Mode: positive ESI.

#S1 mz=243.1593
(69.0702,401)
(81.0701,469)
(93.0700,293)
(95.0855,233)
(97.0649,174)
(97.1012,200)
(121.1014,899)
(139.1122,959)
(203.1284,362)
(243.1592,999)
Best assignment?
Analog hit: 10-Methoxy-10-oxodecanoic acid | COC(=O)CCCCCCCCC(=O)O | [M+H]+ | delta +26.0157 | +C2H2. (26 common, 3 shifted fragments) That gives C13H22O4 ([M+H]+). Likely change: C2H2 more (two carbons and a double bond). The formula is firmer than the structure. Observed at 217 s.
Peaks:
  243.1592 C13H23O4+ precursor
  203.1284 C10H19O4+ (loss of C3H4)
  139.1122 C9H15O+
  121.1014 C9H13+
  97.1012 C7H13+
  97.0649 C6H9O+
  95.0855 C7H11+
  93.0700 C7H9+
  81.0701 C6H9+
  69.0702 C5H9+

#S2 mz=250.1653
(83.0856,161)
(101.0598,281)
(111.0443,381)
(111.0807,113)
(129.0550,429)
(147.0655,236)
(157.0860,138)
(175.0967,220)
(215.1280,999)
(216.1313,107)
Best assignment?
Ion formula C11H24NO5+; adduct and structure open. Class: Hydroxy acids and derivatives. (p = 1.00). Observed at 182 s.
Peaks:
  215.1280 C11H19O4+ (loss of H2O + NH3)
  175.0967 C8H15O4+ (loss of C3H9NO)
  157.0860 C8H13O3+ (loss of C3H11NO2)
  147.0655 C6H11O4+
  129.0550 C6H9O3+
  111.0807 C7H11O+
  111.0443 C6H7O2+
  101.0598 C5H9O2+
  83.0856 C6H11+

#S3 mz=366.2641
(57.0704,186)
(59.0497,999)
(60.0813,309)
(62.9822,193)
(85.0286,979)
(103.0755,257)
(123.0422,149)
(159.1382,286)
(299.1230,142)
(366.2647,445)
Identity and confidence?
Ion formula C21H36NO4+; adduct and structure open. (p = 0.93). Observed at 261 s.
Peaks:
  366.2647 C21H36NO4+ precursor
  159.1382 C9H19O2+
  103.0755 C5H11O2+
  85.0286 C4H5O2+
  60.0813 C3H10N+
  59.0497 C3H7O+
  57.0704 C4H9+

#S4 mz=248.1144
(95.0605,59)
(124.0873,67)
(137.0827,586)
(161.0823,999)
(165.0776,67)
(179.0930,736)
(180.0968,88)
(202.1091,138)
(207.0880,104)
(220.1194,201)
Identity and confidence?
Tentative composition C11H14N5O2+. (p = 0.61). Observed at 467 s.
Peaks:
  220.1194 C10H14N5O+ (loss of CO)
  207.0880 C9H11N4O2+ (loss of C2H3N)
  202.1091 C10H12N5+ (loss of CH2O2)
  179.0930 C8H11N4O+ (loss of C3H3NO)
  165.0776 C7H9N4O+ (loss of C4H5NO)
  161.0823 C8H9N4+ (loss of C3H5NO2)
  137.0827 C6H9N4+
  124.0873 C6H10N3+
  95.0605 C5H7N2+

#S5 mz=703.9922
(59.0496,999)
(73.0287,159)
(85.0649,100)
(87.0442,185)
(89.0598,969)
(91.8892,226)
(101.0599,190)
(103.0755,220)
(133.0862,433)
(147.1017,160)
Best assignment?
Formula only (level 4): ion C19H22BrF3NO19+; adduct uncertain. Observed at 440 s.
Peaks:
  147.1017 C7H15O3+
  133.0862 C6H13O3+
  103.0755 C5H11O2+
  101.0599 C5H9O2+
  89.0598 C4H9O2+
  87.0442 C4H7O2+
  85.0649 C5H9O+
  73.0287 C3H5O2+
  59.0496 C3H7O+

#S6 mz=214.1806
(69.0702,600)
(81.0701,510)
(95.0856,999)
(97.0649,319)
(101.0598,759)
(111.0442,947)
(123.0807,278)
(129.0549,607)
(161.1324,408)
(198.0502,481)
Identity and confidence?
Ion formula C12H24NO2+; adduct and structure open. (p = 0.99). Observed at 229 s.
Peaks:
  161.1324 C12H17+ (loss of 2 H2O + NH3)
  111.0442 C6H7O2+
  101.0598 C5H9O2+
  97.0649 C6H9O+
  95.0856 C7H11+
  81.0701 C6H9+
  69.0702 C5H9+

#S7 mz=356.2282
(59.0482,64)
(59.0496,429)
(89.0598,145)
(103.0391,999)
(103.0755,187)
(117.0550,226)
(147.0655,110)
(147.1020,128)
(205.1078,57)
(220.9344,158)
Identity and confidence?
Likely formula C15H30O8 ([M+NH4]+, ion C15H34NO8+). Class: Carboxylic acids and derivatives. (p = 0.94). Observed at 168 s.
Peaks:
  147.1020 C7H15O3+
  147.0655 C6H11O4+
  117.0550 C5H9O3+
  103.0755 C5H11O2+
  103.0391 C4H7O3+
  89.0598 C4H9O2+
  59.0496 C3H7O+
Structure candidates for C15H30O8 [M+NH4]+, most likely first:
  CCOCCOCCOCCOCCOCCOCC(=O)OC (0.06)
  CCOC(=O)COCCOCCOCCOCCOCCOC (0.06)
  not listed (0.88)

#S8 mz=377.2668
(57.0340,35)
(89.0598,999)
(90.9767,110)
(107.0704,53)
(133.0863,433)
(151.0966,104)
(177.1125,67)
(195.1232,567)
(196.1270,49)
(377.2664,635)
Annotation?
Ion formula C21H38NaO4+; adduct and structure open. This ion alone may not settle the call. (p = 0.92). Observed at 374 s.
Peaks:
  377.2664 C21H38NaO4+ precursor
  151.0966 C6H15O4+
  107.0704 C4H11O3+

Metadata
Species: Homo sapiens
Acquired on: Q Exactive
Study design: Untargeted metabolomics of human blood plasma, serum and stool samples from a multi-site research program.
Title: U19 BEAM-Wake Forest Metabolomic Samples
